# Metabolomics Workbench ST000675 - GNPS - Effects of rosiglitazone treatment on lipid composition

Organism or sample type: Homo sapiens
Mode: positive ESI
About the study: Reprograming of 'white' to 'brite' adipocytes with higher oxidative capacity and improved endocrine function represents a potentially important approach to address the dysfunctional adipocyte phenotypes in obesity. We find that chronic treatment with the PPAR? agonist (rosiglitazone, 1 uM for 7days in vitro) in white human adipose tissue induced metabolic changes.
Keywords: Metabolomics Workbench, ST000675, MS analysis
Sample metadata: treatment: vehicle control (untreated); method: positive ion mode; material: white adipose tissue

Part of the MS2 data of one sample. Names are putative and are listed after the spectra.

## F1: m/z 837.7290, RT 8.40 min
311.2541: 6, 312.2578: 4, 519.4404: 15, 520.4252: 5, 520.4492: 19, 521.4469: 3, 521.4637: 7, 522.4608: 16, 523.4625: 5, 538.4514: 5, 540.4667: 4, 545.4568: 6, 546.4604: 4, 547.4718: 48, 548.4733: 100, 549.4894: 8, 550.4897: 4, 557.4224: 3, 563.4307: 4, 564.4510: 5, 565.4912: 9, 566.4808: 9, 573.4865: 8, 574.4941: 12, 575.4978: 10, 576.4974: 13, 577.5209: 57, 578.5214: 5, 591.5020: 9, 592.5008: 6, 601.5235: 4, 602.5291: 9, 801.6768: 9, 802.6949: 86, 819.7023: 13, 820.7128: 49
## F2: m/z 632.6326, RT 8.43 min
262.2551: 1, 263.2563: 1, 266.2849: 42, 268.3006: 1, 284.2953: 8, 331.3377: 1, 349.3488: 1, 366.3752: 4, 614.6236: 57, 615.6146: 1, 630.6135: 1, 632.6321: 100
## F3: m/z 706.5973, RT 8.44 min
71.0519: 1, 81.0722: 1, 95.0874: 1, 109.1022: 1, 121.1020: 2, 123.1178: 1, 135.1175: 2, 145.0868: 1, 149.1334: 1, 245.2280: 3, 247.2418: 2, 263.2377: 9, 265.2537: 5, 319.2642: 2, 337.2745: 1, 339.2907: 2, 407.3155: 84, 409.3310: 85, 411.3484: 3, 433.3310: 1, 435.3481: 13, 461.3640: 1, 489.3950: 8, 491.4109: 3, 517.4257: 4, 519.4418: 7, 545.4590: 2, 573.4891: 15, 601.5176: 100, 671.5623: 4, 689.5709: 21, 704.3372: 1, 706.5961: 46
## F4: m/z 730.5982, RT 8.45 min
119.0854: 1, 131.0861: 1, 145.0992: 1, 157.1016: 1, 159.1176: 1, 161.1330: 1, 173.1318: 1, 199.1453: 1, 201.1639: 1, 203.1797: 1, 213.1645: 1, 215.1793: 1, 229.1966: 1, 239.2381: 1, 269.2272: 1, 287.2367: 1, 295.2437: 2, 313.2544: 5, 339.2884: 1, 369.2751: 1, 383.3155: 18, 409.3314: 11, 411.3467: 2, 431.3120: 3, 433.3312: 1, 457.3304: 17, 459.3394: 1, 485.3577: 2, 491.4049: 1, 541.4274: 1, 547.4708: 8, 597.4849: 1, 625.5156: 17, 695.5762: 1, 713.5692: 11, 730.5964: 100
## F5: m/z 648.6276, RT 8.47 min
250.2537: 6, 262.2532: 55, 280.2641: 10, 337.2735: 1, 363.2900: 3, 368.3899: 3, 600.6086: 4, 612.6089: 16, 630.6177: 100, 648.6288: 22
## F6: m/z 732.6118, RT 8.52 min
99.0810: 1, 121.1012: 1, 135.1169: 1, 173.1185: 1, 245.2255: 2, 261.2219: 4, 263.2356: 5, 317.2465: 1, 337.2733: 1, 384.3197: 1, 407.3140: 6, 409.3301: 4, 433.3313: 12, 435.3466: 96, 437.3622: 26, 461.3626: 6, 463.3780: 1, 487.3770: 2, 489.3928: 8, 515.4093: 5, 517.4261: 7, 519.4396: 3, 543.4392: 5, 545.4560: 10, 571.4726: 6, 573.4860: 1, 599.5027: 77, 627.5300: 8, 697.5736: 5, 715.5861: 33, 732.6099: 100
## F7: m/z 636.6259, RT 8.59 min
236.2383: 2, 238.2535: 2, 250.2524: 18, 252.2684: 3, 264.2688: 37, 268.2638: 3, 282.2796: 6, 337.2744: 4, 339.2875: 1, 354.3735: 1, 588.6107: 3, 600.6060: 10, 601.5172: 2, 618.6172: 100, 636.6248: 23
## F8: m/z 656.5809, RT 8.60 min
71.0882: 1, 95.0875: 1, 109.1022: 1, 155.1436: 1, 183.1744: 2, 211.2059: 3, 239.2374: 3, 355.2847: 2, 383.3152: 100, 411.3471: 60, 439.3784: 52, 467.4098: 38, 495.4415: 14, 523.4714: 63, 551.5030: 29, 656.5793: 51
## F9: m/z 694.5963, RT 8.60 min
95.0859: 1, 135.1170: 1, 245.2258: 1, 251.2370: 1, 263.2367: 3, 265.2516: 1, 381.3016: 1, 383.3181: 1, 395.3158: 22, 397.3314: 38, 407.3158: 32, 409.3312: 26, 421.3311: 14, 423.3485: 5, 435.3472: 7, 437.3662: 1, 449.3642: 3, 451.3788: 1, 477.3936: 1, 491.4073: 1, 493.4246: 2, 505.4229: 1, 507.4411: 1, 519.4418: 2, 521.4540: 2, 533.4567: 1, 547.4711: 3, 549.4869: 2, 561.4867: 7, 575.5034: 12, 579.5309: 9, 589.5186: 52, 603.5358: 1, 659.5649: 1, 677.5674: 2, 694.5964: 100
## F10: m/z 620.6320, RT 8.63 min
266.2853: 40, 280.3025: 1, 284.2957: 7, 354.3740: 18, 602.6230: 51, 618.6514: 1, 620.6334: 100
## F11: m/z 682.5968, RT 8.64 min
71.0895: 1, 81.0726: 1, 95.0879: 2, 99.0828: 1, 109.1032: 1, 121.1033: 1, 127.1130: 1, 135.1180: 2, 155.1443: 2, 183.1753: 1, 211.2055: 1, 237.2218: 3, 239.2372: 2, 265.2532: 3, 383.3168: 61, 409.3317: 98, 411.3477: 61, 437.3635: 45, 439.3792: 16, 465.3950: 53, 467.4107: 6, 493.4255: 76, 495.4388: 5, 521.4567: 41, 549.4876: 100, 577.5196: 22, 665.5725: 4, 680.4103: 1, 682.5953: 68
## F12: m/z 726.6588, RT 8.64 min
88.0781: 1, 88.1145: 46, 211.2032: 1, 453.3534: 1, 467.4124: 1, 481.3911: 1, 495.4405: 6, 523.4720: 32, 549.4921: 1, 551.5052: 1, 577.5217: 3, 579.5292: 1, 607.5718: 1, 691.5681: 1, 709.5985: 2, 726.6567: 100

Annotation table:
F1 (837.7290): Not annotated.
F2 (632.6326): Composition C42H82NO2+; not identified further.
Peaks: 266.2849: C18H36N+; 284.2953: C18H38NO+; 366.3752: C24H48NO+; 614.6236: C42H80NO+ (H2O lost); 632.6321: precursor
F3 (706.5973): Lipid: TG 40:3 (C43H76O6, [M+NH4]+).
Peaks: 263.2377: C18H31O+; 265.2537: C18H33O+; 407.3155: C25H43O4+; 409.3310: C25H45O4+; 435.3481: C27H47O4+; 489.3950: C31H53O4+; 519.4418: C33H59O4+; 573.4891: C37H65O4+; 601.5176: C39H69O4+; 689.5709: C43H77O6+ (NH3 lost); 706.5961: precursor
F4 (730.5982): Level 3: TG 42:5 | C45H76O6 | [M+NH4]+.
Peaks: 131.0861: C10H11+; 201.1639: C15H21+; 203.1797: C15H23+; 213.1645: C16H21+; 215.1793: C16H23+; 269.2272: C20H29+; 287.2367: C20H31O+; 295.2437: C22H31+; 313.2544: C22H33O+; 383.3155: C23H43O4+; 409.3314: C25H45O4+; 411.3467: C25H47O4+; 433.3312: C27H45O4+; 457.3304: C29H45O4+; 541.4274: C35H57O4+; 547.4708: C35H63O4+; 597.4849: C39H65O4+; 625.5156: C41H69O4+; 713.5692: C45H77O6+ (NH3 lost); 730.5964: precursor
F5 (648.6276): C42H82NO3+; most likely C42H81NO3 as [M+H]+. No structure assigned. Class: Sphingolipids.
Peaks: 250.2537: C17H32N+; 262.2532: C18H32N+; 280.2641: C18H34NO+; 600.6086: C41H78NO+ (CH4O2 lost); 612.6089: C42H78NO+ (2 H2O lost); 630.6177: C42H80NO2+ (H2O lost); 648.6288: precursor
F6 (732.6118): triacylglycerol; TG 42:4; C45H78O6; [M+NH4]+.
Peaks: 263.2356: C18H31O+; 407.3140: C25H43O4+; 433.3313: C27H45O4+; 435.3466: C27H47O4+; 437.3622: C27H49O4+; 461.3626: C29H49O4+; 489.3928: C31H53O4+; 515.4093: C33H55O4+; 517.4261: C33H57O4+; 543.4392: C35H59O4+; 545.4560: C35H61O4+; 571.4726: C37H63O4+; 599.5027: C39H67O4+; 627.5300: C41H71O4+; 697.5736: C45H77O5+ (H2O + NH3 lost); 715.5861: C45H79O6+ (NH3 lost); 732.6099: precursor
F7 (636.6259): ceramide; Cer 41:1;O2; C41H81NO3; [M+H]+.
Peaks: 250.2524: C17H32N+; 264.2688: C18H34N+; 282.2796: C18H36NO+; 600.6060: C41H78NO+ (2 H2O lost); 618.6172: C41H80NO2+ (H2O lost); 636.6248: precursor
F8 (656.5809): [M+NH4]+ of TG 36:0, C39H74O6 (rule-based lipid annotation).
Peaks: 383.3152: C23H43O4+; 411.3471: C25H47O4+; 439.3784: C27H51O4+; 467.4098: C29H55O4+; 495.4415: C31H59O4+; 523.4714: C33H63O4+; 551.5030: C35H67O4+; 656.5793: precursor
F9 (694.5963): Lipid: TG 39:2 (C42H76O6, [M+NH4]+).
Peaks: 263.2367: C18H31O+; 395.3158: C24H43O4+; 397.3314: C24H45O4+; 407.3158: C25H43O4+; 409.3312: C25H45O4+; 421.3311: C26H45O4+; 423.3485: C26H47O4+; 435.3472: C27H47O4+; 449.3642: C28H49O4+; 493.4246: C31H57O4+; 521.4540: C33H61O4+; 547.4711: C35H63O4+; 561.4867: C36H65O4+; 575.5034: C37H67O4+; 579.5309: C37H71O4+; 589.5186: C38H69O4+; 677.5674: C42H77O6+ (NH3 lost); 694.5964: precursor
F10 (620.6320): Composition C41H82NO2+; not identified further. Class: Sphingolipids. (p = 1.00).
Peaks: 266.2853: C18H36N+; 284.2957: C18H38NO+; 354.3740: C23H48NO+; 602.6230: C41H80NO+ (H2O lost); 620.6334: precursor
F11 (682.5968): Lipid: TG 38:1 (C41H76O6, [M+NH4]+).
Peaks: 383.3168: C23H43O4+; 409.3317: C25H45O4+; 411.3477: C25H47O4+; 437.3635: C27H49O4+; 439.3792: C27H51O4+; 465.3950: C29H53O4+; 467.4107: C29H55O4+; 493.4255: C31H57O4+; 495.4388: C31H59O4+; 521.4567: C33H61O4+; 549.4876: C35H65O4+; 577.5196: C37H69O4+; 665.5725: C41H77O6+ (NH3 lost); 682.5953: precursor
F12 (726.6588): Not annotated.
